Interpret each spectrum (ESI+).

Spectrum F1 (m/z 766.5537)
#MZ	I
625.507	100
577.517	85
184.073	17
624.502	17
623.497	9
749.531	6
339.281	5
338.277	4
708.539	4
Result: phosphatidylglycerol (or its isomer BMP); PG 34:1; C40H77O10P; [M+NH4]+. Retention 361 s.
Assigned peaks: 749.531 = C40H78O10P+; 625.507 = C37H69O7+; 577.517 = C37H69O4+

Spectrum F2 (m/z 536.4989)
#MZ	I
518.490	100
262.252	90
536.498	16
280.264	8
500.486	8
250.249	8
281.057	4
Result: C34H66NO3+; most likely C34H65NO3 as [M+H]+. No structure assigned. Likely class: Sphingolipids. Estimated probability 1.00. Retention 386 s.
Assigned peaks: 536.498 = C34H66NO3+ precursor; 518.490 = C34H64NO2+; 280.264 = C18H34NO+; 262.252 = C18H32N+

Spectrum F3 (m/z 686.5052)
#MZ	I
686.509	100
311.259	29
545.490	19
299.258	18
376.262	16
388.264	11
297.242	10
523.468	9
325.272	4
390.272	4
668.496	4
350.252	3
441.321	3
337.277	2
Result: C38H73NO7P+; most likely C38H72NO7P as [M+H]+. No structure assigned. Likely class: Glycerophospholipids. Estimated probability 0.95. Retention 386 s.
Assigned peaks: 686.509 = C38H73NO7P+ precursor; 545.490 = C36H65O3+; 388.264 = C20H39NO4P+; 325.272 = C20H37O3+; 311.259 = C19H35O3+; 299.258 = C18H35O3+; 297.242 = C18H33O3+

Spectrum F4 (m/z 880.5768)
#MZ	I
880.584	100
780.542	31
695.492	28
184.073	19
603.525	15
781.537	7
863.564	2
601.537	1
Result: [M+H]+ of PC 44:11, C52H82NO8P (rule-based lipid annotation). Sum composition; the individual chains are not resolved. Retention 350 s.
Assigned peaks: 880.584 = C52H83NO8P+ precursor; 863.564 = C52H80O8P+; 184.073 = C5H15NO4P+

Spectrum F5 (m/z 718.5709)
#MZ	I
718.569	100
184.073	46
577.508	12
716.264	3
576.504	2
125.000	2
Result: [M+H]+ of PC O-32:1, C40H80NO7P (rule-based lipid annotation). Retention 386 s.
Assigned peaks: 718.569 = C40H81NO7P+ precursor; 184.073 = C5H15NO4P+

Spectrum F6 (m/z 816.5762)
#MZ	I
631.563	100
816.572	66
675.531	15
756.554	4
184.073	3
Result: Ion formula C44H83NO10P+; adduct and structure open. Likely class: Glycerophospholipids. Estimated probability 0.99. Retention 393 s.
Assigned peaks: 816.572 = C44H83NO10P+ precursor; 756.554 = C42H79NO8P+; 675.531 = C38H76O7P+; 631.563 = C41H75O4+

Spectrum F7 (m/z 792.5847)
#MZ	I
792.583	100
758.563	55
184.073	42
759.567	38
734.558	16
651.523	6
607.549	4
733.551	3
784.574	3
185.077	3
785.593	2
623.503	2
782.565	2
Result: Lipid: PC O-38:6 (C46H82NO7P, [M+H]+). Retention 377 s.
Assigned peaks: 792.583 = C46H83NO7P+ precursor; 758.563 = C46H79O6P+•; 734.558 = C44H79O6P+•; 733.551 = C44H78O6P+; 607.549 = C42H71O2+; 184.073 = C5H15NO4P+

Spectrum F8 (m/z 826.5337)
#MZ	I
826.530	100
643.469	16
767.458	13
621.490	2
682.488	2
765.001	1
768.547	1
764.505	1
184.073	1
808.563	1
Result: C46H78NNaO8P+; most likely C46H78NO8P as [M+Na]+. No structure assigned. Likely class: Glycerophospholipids. Estimated probability 0.97. Retention 337 s.
Assigned peaks: 826.530 = C46H78NNaO8P+ precursor; 767.458 = C43H69NaO8P+

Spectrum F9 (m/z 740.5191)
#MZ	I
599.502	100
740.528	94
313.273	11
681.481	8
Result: Fragments are those of a phosphatidylethanolamine. Mass fits PE 36:4, C41H74NO8P, as [M+H]+. Retention 387 s.
Assigned peaks: 740.528 = C41H75NO8P+ precursor; 681.481 = C39H70O7P+; 599.502 = C39H67O4+; 313.273 = C19H37O3+

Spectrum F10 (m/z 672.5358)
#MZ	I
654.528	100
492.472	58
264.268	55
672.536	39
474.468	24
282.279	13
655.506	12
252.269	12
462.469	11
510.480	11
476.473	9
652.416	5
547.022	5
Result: HexCer 18:1;O2/14:0, C38H73NO8, [M+H]+; hexosylceramide by its class-specific fragments. Retention 333 s.
Assigned peaks: 672.536 = C38H74NO8+ precursor; 654.528 = C38H72NO7+; 510.480 = C36H62O+•; 492.472 = C36H60+•; 474.468 = C32H60NO+; 462.469 = C31H60NO+; 282.279 = C18H36NO+; 264.268 = C18H34N+; 252.269 = C17H34N+

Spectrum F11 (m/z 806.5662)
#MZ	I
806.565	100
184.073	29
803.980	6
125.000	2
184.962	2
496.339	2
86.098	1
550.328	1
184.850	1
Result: Lipid: PC 38:6 (C46H80NO8P, [M+H]+). Retention 365 s.
Assigned peaks: 806.565 = C46H81NO8P+ precursor; 496.339 = C24H51NO7P+; 184.073 = C5H15NO4P+; 125.000 = C2H6O4P+

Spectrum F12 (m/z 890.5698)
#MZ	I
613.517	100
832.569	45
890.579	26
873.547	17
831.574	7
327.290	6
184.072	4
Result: Ion formula C46H85NO13P+; adduct and structure open. Likely class: Glycerophospholipids. Estimated probability 0.98. Retention 345 s.
Assigned peaks: 890.579 = C46H85NO13P+ precursor; 873.547 = C46H82O13P+; 832.569 = C44H83NO11P+; 831.574 = C45H84O11P+; 613.517 = C40H69O4+; 327.290 = C20H39O3+

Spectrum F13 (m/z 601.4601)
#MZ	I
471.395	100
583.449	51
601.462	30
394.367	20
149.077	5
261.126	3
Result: C33H65N2O5S+; most likely C33H64N2O5S as [M+H]+. No structure assigned. Likely class: Fatty Acyls. Estimated probability 0.99. Retention 350 s.
Assigned peaks: 601.462 = C33H65N2O5S+ precursor; 583.449 = C33H63N2O4S+; 394.367 = C25H48NO2+
Possible structures for C33H64N2O5S [M+H]+ (probability): CCCCCCCCCCCCCCCCCCCCCC(=O)SCCNC(=O)CCNC(=O)C(O)C(C)(C)CO (in silico): 19%; none of these: 81%

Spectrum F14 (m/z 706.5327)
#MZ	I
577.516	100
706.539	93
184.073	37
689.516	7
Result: C38H77NO8P+; most likely C38H76NO8P as [M+H]+. No structure assigned. Likely class: Glycerophospholipids. Estimated probability 0.94. Retention 379 s.
Assigned peaks: 706.539 = C38H77NO8P+ precursor; 689.516 = C38H74O8P+; 577.516 = C37H69O4+; 184.073 = C5H15NO4P+

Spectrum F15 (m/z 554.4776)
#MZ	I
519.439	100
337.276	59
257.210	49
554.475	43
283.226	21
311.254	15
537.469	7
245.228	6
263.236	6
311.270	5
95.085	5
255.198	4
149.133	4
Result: diacylglycerol; DG 30:2; C33H60O5; [M+NH4]+. Retention 388 s.
Assigned peaks: 554.475 = C33H64NO5+ precursor; 519.439 = C33H59O4+; 337.276 = C21H37O3+; 283.226 = C17H31O3+; 263.236 = C18H31O+; 257.210 = C15H29O3+; 245.228 = C18H29+; 95.085 = C7H11+

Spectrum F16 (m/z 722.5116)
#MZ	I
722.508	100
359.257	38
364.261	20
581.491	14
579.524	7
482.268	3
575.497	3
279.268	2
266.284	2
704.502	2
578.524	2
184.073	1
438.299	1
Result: C41H73NO7P+; most likely C41H72NO7P as [M+H]+. No structure assigned. Likely class: Glycerophospholipids. Estimated probability 0.98. Retention 381 s.
Assigned peaks: 722.508 = C41H73NO7P+ precursor; 704.502 = C41H71NO6P+; 482.268 = C25H41NO6P+; 359.257 = C23H35O3+; 279.268 = C19H35O+; 266.284 = C18H36N+

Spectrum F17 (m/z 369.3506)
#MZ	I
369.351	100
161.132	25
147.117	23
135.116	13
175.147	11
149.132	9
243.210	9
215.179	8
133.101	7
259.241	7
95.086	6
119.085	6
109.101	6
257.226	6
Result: Ion formula C27H45+; adduct and structure open. Likely class: Steroids and steroid derivatives. Estimated probability 1.00. Retention 363 s.
Assigned peaks: 369.351 = C27H45+ precursor; 259.241 = C19H31+; 257.226 = C19H29+; 243.210 = C18H27+; 215.179 = C16H23+; 175.147 = C13H19+; 161.132 = C12H17+; 149.132 = C11H17+; 147.117 = C11H15+; 135.116 = C10H15+; 133.101 = C10H13+; 119.085 = C9H11+; 109.101 = C8H13+; 95.086 = C7H11+

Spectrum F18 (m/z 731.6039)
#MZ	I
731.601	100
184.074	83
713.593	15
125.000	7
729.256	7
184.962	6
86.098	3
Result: [M+H]+ of SM 36:1;O2, C41H83N2O6P (rule-based lipid annotation). Retention 389 s.
Assigned peaks: 731.601 = C41H84N2O6P+ precursor; 713.593 = C41H82N2O5P+; 184.074 = C5H15NO4P+; 125.000 = C2H6O4P+

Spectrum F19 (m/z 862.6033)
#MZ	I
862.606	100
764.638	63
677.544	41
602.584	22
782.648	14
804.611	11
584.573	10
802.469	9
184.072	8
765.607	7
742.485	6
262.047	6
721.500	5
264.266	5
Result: Lipid SHexCer 40:2;O2 (C46H87NO11S, [M+H]+); chains and positions are not fixed. Estimated probability 0.93. Retention 385 s.
Assigned peaks: 862.606 = C46H88NO11S+ precursor; 782.648 = C46H88NO8+; 765.607 = C42H85O11+; 764.638 = C46H86NO7+; 602.584 = C40H76NO2+; 184.072 = C9H12O4+•

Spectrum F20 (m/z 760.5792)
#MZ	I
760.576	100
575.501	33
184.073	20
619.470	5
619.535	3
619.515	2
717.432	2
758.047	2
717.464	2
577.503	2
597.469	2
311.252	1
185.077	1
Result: phosphatidylcholine; PC 34:1; C42H82NO8P; [M+H]+. Retention 349 s.
Assigned peaks: 760.576 = C42H83NO8P+ precursor; 619.470 = C34H68O7P+; 575.501 = C37H67O4+; 184.073 = C5H15NO4P+

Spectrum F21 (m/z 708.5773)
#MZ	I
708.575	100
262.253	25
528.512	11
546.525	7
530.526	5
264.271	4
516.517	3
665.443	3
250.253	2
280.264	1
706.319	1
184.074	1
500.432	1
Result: Ion formula C42H78NO7+; adduct and structure open. Likely class: Sphingolipids. Estimated probability 1.00. Retention 383 s.
Assigned peaks: 708.575 = C42H78NO7+ precursor; 546.525 = C36H68NO2+; 528.512 = C36H66NO+; 516.517 = C35H66NO+; 280.264 = C18H34NO+; 262.253 = C18H32N+; 250.253 = C17H32N+

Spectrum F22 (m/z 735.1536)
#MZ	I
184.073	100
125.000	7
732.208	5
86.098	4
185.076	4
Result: Not annotated. Retention 394 s.

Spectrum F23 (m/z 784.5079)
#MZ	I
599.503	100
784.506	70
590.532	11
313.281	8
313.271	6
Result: phosphatidylserine; PS 36:4; C42H74NO10P; [M+H]+. Retention 329 s.
Assigned peaks: 784.506 = C42H75NO10P+ precursor; 599.503 = C39H67O4+

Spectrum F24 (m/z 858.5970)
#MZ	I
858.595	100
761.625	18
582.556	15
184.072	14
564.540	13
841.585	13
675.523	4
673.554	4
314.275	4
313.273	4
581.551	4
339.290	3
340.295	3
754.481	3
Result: Fragments are those of a phosphatidylcholine. Mass fits PC 42:8, C50H84NO8P, as [M+H]+. Sum composition; the individual chains are not resolved. Retention 385 s.
Assigned peaks: 858.595 = C50H85NO8P+ precursor; 581.551 = C37H73O4+; 339.290 = C21H39O3+; 313.273 = C19H37O3+; 184.072 = C5H15NO4P+

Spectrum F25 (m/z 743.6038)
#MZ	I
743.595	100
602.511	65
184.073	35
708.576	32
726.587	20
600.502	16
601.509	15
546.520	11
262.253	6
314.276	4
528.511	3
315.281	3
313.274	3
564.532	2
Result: [M+H]+ of SM 37:2;O2, C42H83N2O6P (rule-based lipid annotation). Only the total of carbons and double bonds is known. Retention 384 s.
Assigned peaks: 262.253 = C18H32N+; 184.073 = C5H15NO4P+

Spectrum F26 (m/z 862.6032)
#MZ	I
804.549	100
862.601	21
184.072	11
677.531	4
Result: Unassigned. Retention 337 s.

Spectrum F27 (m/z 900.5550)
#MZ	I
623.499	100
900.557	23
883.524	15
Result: phosphatidylinositol; PI 38:6; C47H79O13P; [M+NH4]+. Retention 319 s.

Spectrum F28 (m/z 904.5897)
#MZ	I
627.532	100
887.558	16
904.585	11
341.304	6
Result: C47H87NO13P+; most likely C47H83O13P as [M+NH4]+. No structure assigned. Likely class: Glycerophospholipids. Estimated probability 0.99. Retention 363 s.
Assigned peaks: 904.585 = C47H87NO13P+ precursor; 627.532 = C41H71O4+; 341.304 = C21H41O3+

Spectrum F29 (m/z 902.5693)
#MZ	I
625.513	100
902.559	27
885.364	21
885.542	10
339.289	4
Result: C47H85NO13P+; most likely C47H81O13P as [M+NH4]+. No structure assigned. Likely class: Glycerophospholipids. Estimated probability 0.98. Retention 332 s.
Assigned peaks: 339.289 = C21H39O3+

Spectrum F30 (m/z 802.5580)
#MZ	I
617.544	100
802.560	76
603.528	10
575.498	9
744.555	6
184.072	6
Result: Ion formula C43H81NO10P+; adduct and structure open. Likely class: Glycerophospholipids. Estimated probability 1.00. Retention 382 s.
Assigned peaks: 802.560 = C43H81NO10P+ precursor; 744.555 = C41H79NO8P+

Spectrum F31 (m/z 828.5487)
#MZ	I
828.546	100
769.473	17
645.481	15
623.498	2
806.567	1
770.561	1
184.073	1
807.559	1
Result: C46H80NNaO8P+; most likely C46H80NO8P as [M+Na]+. No structure assigned. Likely class: Glycerophospholipids. Estimated probability 0.92. Retention 370 s.
Assigned peaks: 828.546 = C46H80NNaO8P+ precursor; 769.473 = C43H71NaO8P+

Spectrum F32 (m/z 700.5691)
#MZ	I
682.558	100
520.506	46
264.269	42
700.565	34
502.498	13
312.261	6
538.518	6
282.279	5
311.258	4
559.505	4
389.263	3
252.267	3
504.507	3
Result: HexCer 18:1;O2/16:0, C40H77NO8, [M+H]+; hexosylceramide by its class-specific fragments. Retention 374 s.
Assigned peaks: 700.565 = C40H78NO8+ precursor; 682.558 = C40H76NO7+; 538.518 = C34H68NO3+; 520.506 = C34H66NO2+; 502.498 = C34H64NO+; 282.279 = C18H36NO+; 264.269 = C18H34N+

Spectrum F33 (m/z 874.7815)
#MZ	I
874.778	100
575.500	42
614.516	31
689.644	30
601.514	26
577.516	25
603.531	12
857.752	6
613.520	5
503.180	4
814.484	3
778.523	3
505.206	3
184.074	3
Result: Lipid: TG 52:3 (C55H100O6, [M+NH4]+). Retention 342 s.
Assigned peaks: 874.778 = C55H104NO6+ precursor; 689.644 = C45H85O4+; 603.531 = C39H71O4+; 577.516 = C37H69O4+; 575.500 = C37H67O4+

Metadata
Source: Mus musculus
Method: positive ion mode
Genotype: db/m control
Material: Sciatic Nerve
Health: control
Data set: Metabolomics Workbench ST000667 - GNPS - Diabetic Microvascular Plasma/Tissue Comparison
Keywords: Metabolomics Workbench, ST000667, MS analysis
